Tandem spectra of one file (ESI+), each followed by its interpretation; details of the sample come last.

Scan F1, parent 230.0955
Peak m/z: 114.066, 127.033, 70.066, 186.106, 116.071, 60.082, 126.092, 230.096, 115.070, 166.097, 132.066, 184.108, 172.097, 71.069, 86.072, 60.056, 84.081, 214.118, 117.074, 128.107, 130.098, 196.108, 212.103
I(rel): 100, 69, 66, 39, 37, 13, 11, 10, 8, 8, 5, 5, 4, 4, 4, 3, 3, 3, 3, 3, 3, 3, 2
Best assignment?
Composition C9H16N3O2S+; not identified further. Retention time: 8.9 min. CE 35.
Peak formulas, by exact mass: 60.082 C3H10N+ loss of C6H6N2O2S | 70.066 C4H8N+ loss of C5H8N2O2S | 114.066 C4H8N3O+ loss of C5H8OS | 116.071 C5H10NO2+ loss of C4H6N2S | 126.092 C7H12NO+ loss of C2H4N2OS | 127.033 C5H7N2S+ loss of C4H9NO2 | 166.097 C8H12N3O+ loss of CH4OS | 184.108 C8H14N3O2+ loss of CH2S | 186.106 C8H16N3S+ loss of CO2 | 230.096 precursor

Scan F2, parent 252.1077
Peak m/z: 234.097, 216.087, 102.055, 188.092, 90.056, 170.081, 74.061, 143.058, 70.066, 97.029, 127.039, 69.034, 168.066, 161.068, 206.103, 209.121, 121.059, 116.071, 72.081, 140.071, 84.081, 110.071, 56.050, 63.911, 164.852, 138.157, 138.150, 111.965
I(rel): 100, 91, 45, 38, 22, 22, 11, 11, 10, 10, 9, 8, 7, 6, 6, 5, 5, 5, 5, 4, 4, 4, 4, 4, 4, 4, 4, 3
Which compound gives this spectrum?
Ion C9H18NO7+, likely [M+H]+ of C9H17NO7; structure open. Likely class: Carboxylic acids and derivatives. Retention time: 8.9 min. CE 35.
Ranked candidates for C9H17NO7 [M+H]+: N-(1-Deoxy-1-fructosyl)alanine, CC(NCC1(O)OC(CO)C(O)C1O)C(=O)O (0.17) | N-(1-deoxy-fructopyranos-1-yl)-alanine betaine, CC(NCC1(O)OCC(O)C(O)C1O)C(=O)O (0.11) | CC(NCC(=O)C(O)C(O)C(O)CO)C(=O)O (0.06) | CC(NC(C=O)C(O)C(O)C(O)CO)C(=O)O (0.04) | CC(NC1(CO)OCC(O)C(O)C1O)C(=O)O (0.04) | none of these (0.58)
Peak formulas, by exact mass: 56.050 C3H6N+ loss of C6H12O7 | 69.034 C4H5O+ loss of C5H13NO6 | 70.066 C4H8N+ loss of C5H10O7 | 72.081 C4H10N+ loss of C5H8O7 | 74.061 C3H8NO+ loss of C6H10O6 | 84.081 C5H10N+ loss of C4H8O7 | 90.056 C3H8NO2+ loss of C6H10O5 | 97.029 C5H5O2+ loss of C4H13NO5 | 102.055 C4H8NO2+ loss of C5H10O5 | 116.071 C5H10NO2+ loss of C4H8O5 | 127.039 C6H7O3+ loss of C3H11NO4 | 140.071 C7H10NO2+ loss of C2H8O5 | 168.066 C8H10NO3+ loss of CH8O4 | 170.081 C8H12NO3+ loss of CH6O4 | 188.092 C8H14NO4+ loss of CH2O2 + H2O | 206.103 C8H16NO5+ loss of CH2O2 | 216.087 C9H14NO5+ loss of 2 H2O | 234.097 C9H16NO6+ loss of H2O

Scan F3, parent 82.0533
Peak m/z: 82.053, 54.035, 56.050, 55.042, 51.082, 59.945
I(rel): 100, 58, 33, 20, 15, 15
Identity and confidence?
Not annotated. Retention time: 8.9 min. CE 35.

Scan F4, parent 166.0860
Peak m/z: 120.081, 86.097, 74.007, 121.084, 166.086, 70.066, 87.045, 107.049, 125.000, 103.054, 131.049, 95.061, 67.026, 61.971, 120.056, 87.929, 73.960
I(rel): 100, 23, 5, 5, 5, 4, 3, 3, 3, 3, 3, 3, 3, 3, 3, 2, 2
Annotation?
Ion C9H12NO2+, likely [M+H]+ of C9H11NO2; structure open. Retention time: 8.9 min. CE 35.
Ranked candidates for C9H11NO2 [M+H]+: Phenylalanine, NC(Cc1ccccc1)C(=O)O (0.44) | none of these (0.56)
Peak formulas, by exact mass: 120.081 C8H10N+ loss of CH2O2 | 166.086 precursor

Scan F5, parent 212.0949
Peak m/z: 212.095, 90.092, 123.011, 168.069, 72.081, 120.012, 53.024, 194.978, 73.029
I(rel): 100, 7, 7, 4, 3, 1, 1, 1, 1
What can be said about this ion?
Composition C7H18NO4S+; not identified further. Retention time: 8.9 min. CE 35.
Peak formulas, by exact mass: 72.081 C4H10N+ loss of C3H8O4S | 73.029 C3H5O2+ loss of C4H13NO2S | 90.092 C4H12NO+ loss of C3H6O3S | 123.011 C3H7O3S+ loss of C4H11NO | 168.069 C5H14NO3S+ loss of C2H4O | 212.095 precursor

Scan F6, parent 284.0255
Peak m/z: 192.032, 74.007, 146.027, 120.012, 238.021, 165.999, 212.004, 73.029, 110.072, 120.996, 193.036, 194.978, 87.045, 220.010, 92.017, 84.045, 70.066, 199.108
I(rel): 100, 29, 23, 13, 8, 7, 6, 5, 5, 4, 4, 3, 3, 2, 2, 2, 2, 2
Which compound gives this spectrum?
Ion C8H14NO6S2+, likely [M+H]+ of C8H13NO6S2; structure open. Likely class: Carboxylic acids and derivatives. Retention time: 8.9 min. CE 35.
Ranked candidates for C8H13NO6S2 [M+H]+: CC(O)C(=O)NC(CSSCC(=O)O)C(=O)O (in silico) (0.12) | none of these (0.88)
Peak formulas, by exact mass: 73.029 C3H5O2+ | 74.007 C2H4NS+ | 120.012 C3H6NO2S+ loss of C5H8O4S | 120.996 C3H5O3S+ loss of C5H9NO3S | 146.027 C5H8NO2S+ loss of C3H6O4S | 165.999 C4H8NO2S2+ loss of C4H6O4 | 192.032 C6H10NO4S+ loss of C2H4O2S | 212.004 C5H10NO4S2+ loss of C3H4O2 | 238.021 C7H12NO4S2+ loss of CH2O2

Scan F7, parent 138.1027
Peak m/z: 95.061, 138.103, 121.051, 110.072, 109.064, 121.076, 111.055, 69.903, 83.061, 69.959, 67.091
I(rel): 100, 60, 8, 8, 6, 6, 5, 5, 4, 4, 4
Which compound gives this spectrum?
Ion C7H12N3+, likely [M+H]+ of C7H11N3; structure open. Retention time: 9.0 min. CE 35.
Peak formulas, by exact mass: 83.061 C4H7N2+ loss of C3H5N | 95.061 C5H7N2+ loss of C2H5N | 110.072 C5H8N3+ loss of C2H4 | 121.076 C7H9N2+ loss of NH3 | 138.103 precursor

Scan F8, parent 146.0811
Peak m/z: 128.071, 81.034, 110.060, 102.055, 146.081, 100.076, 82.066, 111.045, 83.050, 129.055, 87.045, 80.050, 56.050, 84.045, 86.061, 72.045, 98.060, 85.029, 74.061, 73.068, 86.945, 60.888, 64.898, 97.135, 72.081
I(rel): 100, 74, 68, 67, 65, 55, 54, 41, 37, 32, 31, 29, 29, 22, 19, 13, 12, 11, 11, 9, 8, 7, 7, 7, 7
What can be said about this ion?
Composition C6H12NO3+; not identified further. Retention time: 9.0 min. CE 35.
Peak formulas, by exact mass: 56.050 C3H6N+ loss of C3H6O3 | 72.045 C3H6NO+ loss of C3H6O2 | 72.081 C4H10N+ loss of C2H2O3 | 74.061 C3H8NO+ loss of C3H4O2 | 80.050 C5H6N+ loss of CH6O3 | 81.034 C5H5O+ loss of CH7NO2 | 82.066 C5H8N+ loss of CH2O2 + H2O | 83.050 C5H7O+ loss of CH5NO2 | 84.045 C4H6NO+ loss of C2H6O2 | 85.029 C4H5O2+ loss of C2H7NO | 86.061 C4H8NO+ loss of C2H4O2 | 87.045 C4H7O2+ loss of C2H5NO | 98.060 C5H8NO+ loss of CH4O2 | 100.076 C5H10NO+ loss of CH2O2 | 102.055 C4H8NO2+ loss of C2H4O | 110.060 C6H8NO+ loss of 2 H2O | 111.045 C6H7O2+ loss of H2O + NH3 | 128.071 C6H10NO2+ loss of H2O | 129.055 C6H9O3+ loss of NH3 | 146.081 precursor

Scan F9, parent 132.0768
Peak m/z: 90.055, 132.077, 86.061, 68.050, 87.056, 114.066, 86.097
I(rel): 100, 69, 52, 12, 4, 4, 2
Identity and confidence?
Level 2: Creatine | C4H9N3O2 | [M+H]+ | CN(CC(=O)O)C(=N)N. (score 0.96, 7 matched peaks). Retention time: 9.0 min. CE 35.
Peak formulas, by exact mass: 87.056 C3H7N2O+ loss of CH3NO | 90.055 C3H8NO2+ loss of CH2N2 | 114.066 C4H8N3O+ loss of H2O | 132.077 precursor

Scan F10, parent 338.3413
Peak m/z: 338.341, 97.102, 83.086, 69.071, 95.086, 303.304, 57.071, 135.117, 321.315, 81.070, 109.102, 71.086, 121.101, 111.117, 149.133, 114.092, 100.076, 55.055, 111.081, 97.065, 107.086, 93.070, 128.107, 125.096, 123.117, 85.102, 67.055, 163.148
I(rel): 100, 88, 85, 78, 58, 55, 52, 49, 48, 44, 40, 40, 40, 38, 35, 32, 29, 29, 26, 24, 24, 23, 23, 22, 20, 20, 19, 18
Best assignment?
Composition C22H44NO+; not identified further. Retention time: 9.0 min. CE 35.
Peak formulas, by exact mass: 55.055 C4H7+ | 57.071 C4H9+ | 67.055 C5H7+ | 69.071 C5H9+ | 71.086 C5H11+ | 81.070 C6H9+ | 83.086 C6H11+ | 85.102 C6H13+ | 93.070 C7H9+ | 95.086 C7H11+ | 97.065 C6H9O+ | 97.102 C7H13+ | 100.076 C5H10NO+ | 107.086 C8H11+ | 109.102 C8H13+ | 111.081 C7H11O+ | 111.117 C8H15+ | 114.092 C6H12NO+ | 121.101 C9H13+ | 123.117 C9H15+ | 125.096 C8H13O+ | 128.107 C7H14NO+ | 135.117 C10H15+ | 149.133 C11H17+ loss of C11H27NO | 163.148 C12H19+ loss of C10H25NO | 303.304 C22H39+ loss of H2O + NH3 | 321.315 C22H41O+ loss of NH3 | 338.341 precursor

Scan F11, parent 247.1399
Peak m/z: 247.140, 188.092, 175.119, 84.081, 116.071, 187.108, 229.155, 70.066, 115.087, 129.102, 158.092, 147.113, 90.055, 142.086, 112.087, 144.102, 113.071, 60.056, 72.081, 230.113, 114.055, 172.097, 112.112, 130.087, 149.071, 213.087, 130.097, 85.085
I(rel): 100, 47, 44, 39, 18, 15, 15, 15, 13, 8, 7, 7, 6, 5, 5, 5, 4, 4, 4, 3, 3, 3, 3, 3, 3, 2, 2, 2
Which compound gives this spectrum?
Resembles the [M+H]+ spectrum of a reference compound (CCC(=O)NC(CCCN=C(N)N)C(=O)O, m/z 231.1452); the precursor differs by +O. Likely C9H18N4O4, observed as [M+H]+. The scaffold is a hypothesis. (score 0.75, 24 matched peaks). Retention time: 9.0 min. CE 35.
Peak formulas, by exact mass: 70.066 C4H8N+ loss of C5H11N3O4 | 72.081 C4H10N+ loss of C5H9N3O4 | 90.055 C3H8NO2+ loss of C6H11N3O2 | 112.087 C5H10N3+ loss of C4H9NO4 | 113.071 C5H9N2O+ loss of C4H10N2O3 | 115.087 C5H11N2O+ loss of C4H8N2O3 | 116.071 C5H10NO2+ loss of C4H9N3O2 | 130.097 C5H12N3O+ loss of C4H7NO3 | 142.086 C7H12NO2+ loss of C2H7N3O2 | 144.102 C7H14NO2+ loss of C2H5N3O2 | 158.092 C6H12N3O2+ loss of C3H7NO2 | 172.097 C8H14NO3+ loss of CH5N3O | 175.119 C6H15N4O2+ loss of C3H4O2 | 187.108 C8H15N2O3+ loss of CH4N2O | 188.092 C8H14NO4+ loss of CH5N3 | 230.113 C9H16N3O4+ loss of NH3 | 247.140 precursor

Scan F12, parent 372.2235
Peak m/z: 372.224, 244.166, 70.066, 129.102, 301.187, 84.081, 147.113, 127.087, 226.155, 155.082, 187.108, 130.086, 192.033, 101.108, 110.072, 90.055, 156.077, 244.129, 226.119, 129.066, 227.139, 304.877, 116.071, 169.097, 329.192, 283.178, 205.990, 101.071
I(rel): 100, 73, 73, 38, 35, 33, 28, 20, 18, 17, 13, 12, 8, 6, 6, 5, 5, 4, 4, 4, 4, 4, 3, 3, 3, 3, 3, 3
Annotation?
Ion C16H30N5O5+, likely [M+H]+ of C16H29N5O5; structure open. Retention time: 9.0 min. CE 35.
Ranked candidates for C16H29N5O5 [M+H]+: CC(N)C(=O)NCC(=O)N1CCCC1C(=O)NC(CCCCN)C(=O)O (in silico) (0.23) | none of these (0.77)
Peak formulas, by exact mass: 70.066 C4H8N+ | 84.081 C5H10N+ | 90.055 C3H8NO2+ | 101.108 C5H13N2+ | 110.072 C5H8N3+ | 116.071 C5H10NO2+ | 127.087 C6H11N2O+ | 129.066 C5H9N2O2+ | 129.102 C6H13N2O+ | 130.086 C6H12NO2+ | 147.113 C6H15N2O2+ | 155.082 C7H11N2O2+ | 156.077 C6H10N3O2+ | 169.097 C8H13N2O2+ | 187.108 C8H15N2O3+ loss of C8H15N3O2 | 226.119 C10H16N3O3+ loss of C6H14N2O2 | 226.155 C11H20N3O2+ loss of C5H10N2O3 | 227.139 C11H19N2O3+ loss of C5H11N3O2 | 244.129 C10H18N3O4+ loss of C6H12N2O | 244.166 C11H22N3O3+ loss of C5H8N2O2 | 301.187 C13H25N4O4+ loss of C3H5NO | 372.224 precursor

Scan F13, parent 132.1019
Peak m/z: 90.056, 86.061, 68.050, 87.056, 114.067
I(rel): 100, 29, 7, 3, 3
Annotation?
Ion C6H14NO2+, likely [M+H]+ of C6H13NO2; structure open. Retention time: 9.0 min. CE 35.
Peak formulas, by exact mass: 68.050 C4H6N+ loss of C2H8O2 | 86.061 C4H8NO+ loss of C2H6O | 90.056 C3H8NO2+ loss of C3H6

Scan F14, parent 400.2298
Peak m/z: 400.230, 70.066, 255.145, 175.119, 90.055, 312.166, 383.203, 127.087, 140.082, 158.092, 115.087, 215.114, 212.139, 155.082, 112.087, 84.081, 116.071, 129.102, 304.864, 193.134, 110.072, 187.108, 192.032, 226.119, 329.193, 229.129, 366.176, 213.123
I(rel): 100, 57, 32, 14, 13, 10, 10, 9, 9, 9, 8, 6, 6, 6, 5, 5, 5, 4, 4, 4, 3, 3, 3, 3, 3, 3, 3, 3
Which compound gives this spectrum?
Ion C16H30N7O5+, likely [M+H]+ of C16H29N7O5; structure open. Likely class: Polypeptides. Retention time: 9.0 min. CE 35.
Peak formulas, by exact mass: 70.066 C4H8N+ | 84.081 C5H10N+ | 90.055 C3H8NO2+ | 110.072 C5H8N3+ | 112.087 C5H10N3+ | 115.087 C5H11N2O+ | 116.071 C5H10NO2+ | 127.087 C6H11N2O+ | 129.102 C6H13N2O+ | 140.082 C6H10N3O+ | 155.082 C7H11N2O2+ | 158.092 C6H12N3O2+ | 175.119 C6H15N4O2+ | 187.108 C8H15N2O3+ | 193.134 C11H17N2O+ | 212.139 C10H18N3O2+ loss of C6H12N4O3 | 213.123 C10H17N2O3+ loss of C6H13N5O2 | 215.114 C8H15N4O3+ loss of C8H15N3O2 | 226.119 C10H16N3O3+ loss of C6H14N4O2 | 229.129 C9H17N4O3+ loss of C7H13N3O2 | 255.145 C11H19N4O3+ loss of C5H11N3O2 | 329.193 C13H25N6O4+ loss of C3H5NO | 383.203 C16H27N6O5+ loss of NH3 | 400.230 precursor

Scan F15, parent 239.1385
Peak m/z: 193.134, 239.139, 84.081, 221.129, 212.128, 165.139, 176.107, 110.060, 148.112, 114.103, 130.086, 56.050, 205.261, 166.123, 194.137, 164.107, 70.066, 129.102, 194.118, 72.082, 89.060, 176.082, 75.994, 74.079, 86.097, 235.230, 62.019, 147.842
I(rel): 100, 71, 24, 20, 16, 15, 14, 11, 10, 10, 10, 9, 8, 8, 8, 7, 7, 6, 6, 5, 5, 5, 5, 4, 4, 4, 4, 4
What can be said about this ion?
Composition C12H19N2O3+; not identified further. Retention time: 9.0 min. CE 35.
Ranked candidates for C12H18N2O3 [M+H]+: O=C(O)C1C2CNCC(C2)C2CCCC(=O)N21 (0.04) | 2-amino-6-(2-formyl-5-methylpyrrol-1-yl)hexanoic acid, Cc1ccc(C=O)n1CCCCC(N)C(=O)O (in silico) (0.04) | O=C(O)C1CC2(CN1)CC1(CCCC1)NC2=O (0.03) | none of these (0.89)
Peak formulas, by exact mass: 56.050 C3H6N+ loss of C9H13NO3 | 70.066 C4H8N+ loss of C8H11NO3 | 72.082 C4H10N+ loss of C8H9NO3 | 84.081 C5H10N+ loss of C7H9NO3 | 86.097 C5H12N+ loss of C7H7NO3 | 110.060 C6H8NO+ loss of C6H11NO2 | 129.102 C6H13N2O+ loss of C6H6O2 | 130.086 C6H12NO2+ loss of C6H7NO | 148.112 C10H14N+ loss of C2H5NO3 | 164.107 C10H14NO+ loss of C2H5NO2 | 165.139 C10H17N2+ loss of C2H2O3 | 166.123 C10H16NO+ loss of C2H3NO2 | 176.107 C11H14NO+ loss of CH5NO2 | 193.134 C11H17N2O+ loss of CH2O2 | 194.118 C11H16NO2+ loss of CH3NO | 212.128 C11H18NO3+ loss of HCN | 221.129 C12H17N2O2+ loss of H2O | 239.139 precursor

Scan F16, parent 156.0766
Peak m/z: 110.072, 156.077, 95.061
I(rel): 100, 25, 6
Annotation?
Composition C6H10N3O2+; not identified further. Retention time: 9.1 min. CE 35.
Peak formulas, by exact mass: 95.061 C5H7N2+ loss of CH3NO2 | 110.072 C5H8N3+ loss of CH2O2 | 156.077 precursor

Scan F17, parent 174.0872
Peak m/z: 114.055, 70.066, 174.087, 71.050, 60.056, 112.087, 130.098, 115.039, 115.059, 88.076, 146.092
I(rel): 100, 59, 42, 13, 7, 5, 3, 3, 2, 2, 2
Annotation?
Ion C6H12N3O3+, likely [M+H]+ of C6H11N3O3; structure open. Retention time: 9.1 min. CE 35.
Ranked candidates for C6H11N3O3 [M+H]+: 2-oxoarginine, N=C(N)NCCCC(=O)C(=O)O (0.54) | none of these (0.46)
Peak formulas, by exact mass: 70.066 C4H8N+ loss of C2H4N2O3 | 71.050 C4H7O+ loss of C2H5N3O2 | 112.087 C5H10N3+ loss of CH2O3 | 114.055 C5H8NO2+ loss of CH4N2O | 174.087 precursor

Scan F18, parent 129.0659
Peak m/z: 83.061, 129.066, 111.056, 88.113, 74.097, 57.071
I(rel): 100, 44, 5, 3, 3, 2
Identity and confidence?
Composition C5H9N2O2+; not identified further. Likely class: Carboxylic acids and derivatives. Retention time: 9.1 min. CE 35.
Ranked candidates: Glutamine, NC(=O)CCC(N)C(=O)O as [M+H-H2O]+ (0.30) | 2-Amino-4-cyanobutanoic acid, N#CCCC(N)C(=O)O as [M+H]+ (0.17) | 5-amino-3,4-dihydro-2H-pyrrole-2-carboxylic acid, NC1=NC(C(=O)O)CC1 as [M+H]+ (0.06) | none of these (0.47)
Peak formulas, by exact mass: 83.061 C4H7N2+ loss of CH2O2 | 111.056 C5H7N2O+ loss of H2O | 129.066 precursor

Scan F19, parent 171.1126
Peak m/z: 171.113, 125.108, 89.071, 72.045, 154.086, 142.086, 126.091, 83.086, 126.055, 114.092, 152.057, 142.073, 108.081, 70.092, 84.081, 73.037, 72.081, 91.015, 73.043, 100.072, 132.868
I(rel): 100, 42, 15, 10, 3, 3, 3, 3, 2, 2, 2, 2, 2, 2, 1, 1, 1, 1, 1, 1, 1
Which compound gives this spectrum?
Composition C8H15N2O2+; not identified further. Retention time: 9.1 min. CE 35.
Peak formulas, by exact mass: 72.045 C3H6NO+ loss of C5H9NO | 83.086 C6H11+ loss of C2H4N2O2 | 89.071 C3H9N2O+ loss of C5H6O | 114.092 C6H12NO+ loss of C2H3NO | 125.108 C7H13N2+ loss of CH2O2 | 126.055 C6H8NO2+ loss of C2H7N | 126.091 C7H12NO+ loss of CH3NO | 142.086 C7H12NO2+ loss of CH3N | 154.086 C8H12NO2+ loss of NH3 | 171.113 precursor

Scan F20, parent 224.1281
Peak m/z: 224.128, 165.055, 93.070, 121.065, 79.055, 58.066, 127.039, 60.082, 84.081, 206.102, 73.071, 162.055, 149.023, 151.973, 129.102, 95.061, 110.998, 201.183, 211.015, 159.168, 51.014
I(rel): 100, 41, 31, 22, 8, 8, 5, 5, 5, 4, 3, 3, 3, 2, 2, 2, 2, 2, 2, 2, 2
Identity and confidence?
Composition C12H18NO3+; not identified further. Retention time: 9.1 min. CE 35.
Peak formulas, by exact mass: 58.066 C3H8N+ loss of C9H10O3 | 60.082 C3H10N+ loss of C9H8O3 | 79.055 C6H7+ loss of C6H11NO3 | 84.081 C5H10N+ loss of C7H8O3 | 93.070 C7H9+ loss of C5H9NO3 | 121.065 C8H9O+ loss of C4H9NO2 | 127.039 C6H7O3+ loss of C6H11N | 162.055 C9H8NO2+ loss of C3H10O | 165.055 C9H9O3+ loss of C3H9N | 224.128 precursor

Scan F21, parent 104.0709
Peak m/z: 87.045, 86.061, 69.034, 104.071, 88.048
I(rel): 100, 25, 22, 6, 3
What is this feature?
Ion C4H10NO2+, likely [M+H]+ of C4H9NO2; structure open. Retention time: 9.1 min. CE 35.
Ranked candidates for C4H9NO2 [M+H]+: gamma-Aminobutyric acid, NCCCC(=O)O (0.41) | none of these (0.59)
Peak formulas, by exact mass: 69.034 C4H5O+ loss of H2O + NH3 | 86.061 C4H8NO+ loss of H2O | 87.045 C4H7O2+ loss of NH3 | 104.071 precursor

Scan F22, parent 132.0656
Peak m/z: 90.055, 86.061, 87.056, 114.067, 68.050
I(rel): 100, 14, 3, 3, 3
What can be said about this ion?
Ion C5H10NO3+, likely [M+H]+ of C5H9NO3; structure open. Likely class: Carboxylic acids and derivatives. Retention time: 9.1 min. CE 35.
Ranked candidates for C5H9NO3 [M+H]+: N-acetylalanine, CC(=O)NC(C)C(=O)O (0.28) | none of these (0.72)
Peak formulas, by exact mass: 86.061 C4H8NO+ loss of CH2O2 | 90.055 C3H8NO2+ loss of C2H2O

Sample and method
Sample origin: Bacteroides fragilis
Instrument: Thermo Q-Exactive HF
Method: HILIC-HRMS
Time: 24 h
Strain: ATCC 25285
Treatment: 13C-labelled inulin tracer
Material: microbial cells
Sample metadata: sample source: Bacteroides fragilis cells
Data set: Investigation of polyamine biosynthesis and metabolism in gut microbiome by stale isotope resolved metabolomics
